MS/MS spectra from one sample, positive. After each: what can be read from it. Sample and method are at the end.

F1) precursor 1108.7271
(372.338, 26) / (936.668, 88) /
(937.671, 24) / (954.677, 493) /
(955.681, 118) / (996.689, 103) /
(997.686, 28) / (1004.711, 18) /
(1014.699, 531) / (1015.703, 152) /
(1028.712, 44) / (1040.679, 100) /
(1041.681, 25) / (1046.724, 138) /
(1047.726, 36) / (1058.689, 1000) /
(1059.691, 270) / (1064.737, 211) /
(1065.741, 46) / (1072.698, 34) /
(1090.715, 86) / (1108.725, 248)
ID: Not annotated. RT = 7.4 min

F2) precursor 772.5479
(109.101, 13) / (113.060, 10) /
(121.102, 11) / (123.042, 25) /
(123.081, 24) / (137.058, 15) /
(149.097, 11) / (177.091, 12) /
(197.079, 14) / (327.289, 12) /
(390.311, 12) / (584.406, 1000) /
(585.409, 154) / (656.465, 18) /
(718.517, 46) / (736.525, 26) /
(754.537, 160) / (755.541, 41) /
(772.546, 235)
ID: No confident match or formula. RT = 7.4 min

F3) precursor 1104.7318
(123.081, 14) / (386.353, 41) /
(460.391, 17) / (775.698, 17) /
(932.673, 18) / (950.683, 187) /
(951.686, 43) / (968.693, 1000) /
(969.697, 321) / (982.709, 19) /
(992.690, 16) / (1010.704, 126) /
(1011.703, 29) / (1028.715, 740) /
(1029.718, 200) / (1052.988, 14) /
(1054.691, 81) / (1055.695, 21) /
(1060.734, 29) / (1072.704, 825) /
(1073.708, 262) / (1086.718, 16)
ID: No confident match or formula. RT = 7.4 min

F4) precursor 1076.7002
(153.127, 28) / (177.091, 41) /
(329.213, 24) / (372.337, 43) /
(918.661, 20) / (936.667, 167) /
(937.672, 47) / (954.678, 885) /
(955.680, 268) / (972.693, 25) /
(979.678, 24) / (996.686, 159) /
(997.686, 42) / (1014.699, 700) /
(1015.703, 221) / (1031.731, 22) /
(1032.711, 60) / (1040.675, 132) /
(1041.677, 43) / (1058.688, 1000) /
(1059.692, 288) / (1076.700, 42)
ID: Not annotated. RT = 7.4 min

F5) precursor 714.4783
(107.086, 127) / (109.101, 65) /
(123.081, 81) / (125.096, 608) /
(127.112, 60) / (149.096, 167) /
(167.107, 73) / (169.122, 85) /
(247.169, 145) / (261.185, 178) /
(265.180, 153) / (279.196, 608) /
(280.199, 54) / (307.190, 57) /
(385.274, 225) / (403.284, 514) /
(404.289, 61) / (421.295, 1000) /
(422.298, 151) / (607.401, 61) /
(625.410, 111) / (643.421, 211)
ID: C38H68NO11+; most likely C38H64O11 as [M+NH4]+. No structure assigned. Confidence 0.99. RT = 7.5 min.
Fragment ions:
  m/z 107.086 C8H11+
  m/z 109.101 C8H13+
  m/z 123.081 C8H11O+
  m/z 125.096 C8H13O+
  m/z 127.112 C8H15O+
  m/z 149.096 C10H13O+
  m/z 167.107 C10H15O2+
  m/z 169.122 C10H17O2+
  m/z 247.169 C16H23O2+
  m/z 261.185 C17H25O2+
  m/z 265.180 C16H25O3+
  m/z 279.196 C17H27O3+
  m/z 307.190 C18H27O4+
  m/z 385.274 C25H37O3+
  m/z 403.284 C25H39O4+
  m/z 421.295 C25H41O5+
  m/z 625.410 C38H57O7+ (loss of H11NO4)
  m/z 643.421 C38H59O8+ (loss of H9NO3)

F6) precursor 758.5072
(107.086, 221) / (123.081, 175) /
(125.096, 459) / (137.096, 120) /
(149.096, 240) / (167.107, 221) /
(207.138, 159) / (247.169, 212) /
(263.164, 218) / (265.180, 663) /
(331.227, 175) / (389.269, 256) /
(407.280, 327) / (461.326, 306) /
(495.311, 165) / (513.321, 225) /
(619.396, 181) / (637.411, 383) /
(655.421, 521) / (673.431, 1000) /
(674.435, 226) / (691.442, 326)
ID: C40H72NO12+; most likely C40H68O12 as [M+NH4]+. No structure assigned. Confidence 0.98. RT = 7.7 min.
Fragment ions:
  m/z 107.086 C8H11+
  m/z 123.081 C8H11O+
  m/z 125.096 C8H13O+
  m/z 137.096 C9H13O+
  m/z 149.096 C10H13O+
  m/z 167.107 C10H15O2+
  m/z 207.138 C13H19O2+
  m/z 247.169 C16H23O2+
  m/z 263.164 C16H23O3+
  m/z 265.180 C16H25O3+
  m/z 331.227 C21H31O3+
  m/z 389.269 C24H37O4+
  m/z 407.280 C24H39O5+
  m/z 461.326 C28H45O5+
  m/z 655.421 C39H59O8+
  m/z 673.431 C39H61O9+ (loss of CH11NO3)
  m/z 691.442 C39H63O10+ (loss of CH9NO2)

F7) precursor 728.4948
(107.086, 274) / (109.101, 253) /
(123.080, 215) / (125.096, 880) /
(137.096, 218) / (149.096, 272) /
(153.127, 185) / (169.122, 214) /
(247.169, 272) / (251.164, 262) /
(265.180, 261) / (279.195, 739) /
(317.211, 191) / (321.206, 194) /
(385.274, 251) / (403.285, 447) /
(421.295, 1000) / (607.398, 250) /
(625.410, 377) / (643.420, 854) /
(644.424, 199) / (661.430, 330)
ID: C39H70NO11+; most likely C39H66O11 as [M+NH4]+. No structure assigned. Confidence 0.95. RT = 7.7 min.
Fragment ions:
  m/z 107.086 C8H11+
  m/z 109.101 C8H13+
  m/z 123.080 C8H11O+
  m/z 125.096 C8H13O+
  m/z 137.096 C9H13O+
  m/z 149.096 C10H13O+
  m/z 153.127 C10H17O+
  m/z 169.122 C10H17O2+
  m/z 247.169 C16H23O2+
  m/z 251.164 C15H23O3+
  m/z 265.180 C16H25O3+
  m/z 279.195 C17H27O3+
  m/z 317.211 C20H29O3+
  m/z 321.206 C19H29O4+
  m/z 385.274 C25H37O3+
  m/z 403.285 C25H39O4+
  m/z 421.295 C25H41O5+
  m/z 625.410 C38H57O7+
  m/z 643.420 C38H59O8+ (loss of CH11NO3)
  m/z 661.430 C38H61O9+ (loss of CH9NO2)

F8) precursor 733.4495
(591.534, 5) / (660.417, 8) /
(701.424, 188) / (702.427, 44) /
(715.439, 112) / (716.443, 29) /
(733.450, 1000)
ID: C39H66NaO11+; most likely C39H66O11 as [M+Na]+. No structure assigned. This ion alone may not settle the call. Confidence 0.92. RT = 7.8 min.
Fragment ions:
  m/z 701.424 C38H62NaO10+ (loss of CH4O)
  m/z 715.439 C39H64NaO10+ (loss of H2O)
  m/z 733.450 precursor

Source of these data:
Species: Streptomyces sp.
MS platform: Q Exactive
Sample: extract: methanol; time: 14 days; material: culture extract; medium: ISP-2 agar; method: C18 reversed phase, positive mode DDA, Q Exactive
Data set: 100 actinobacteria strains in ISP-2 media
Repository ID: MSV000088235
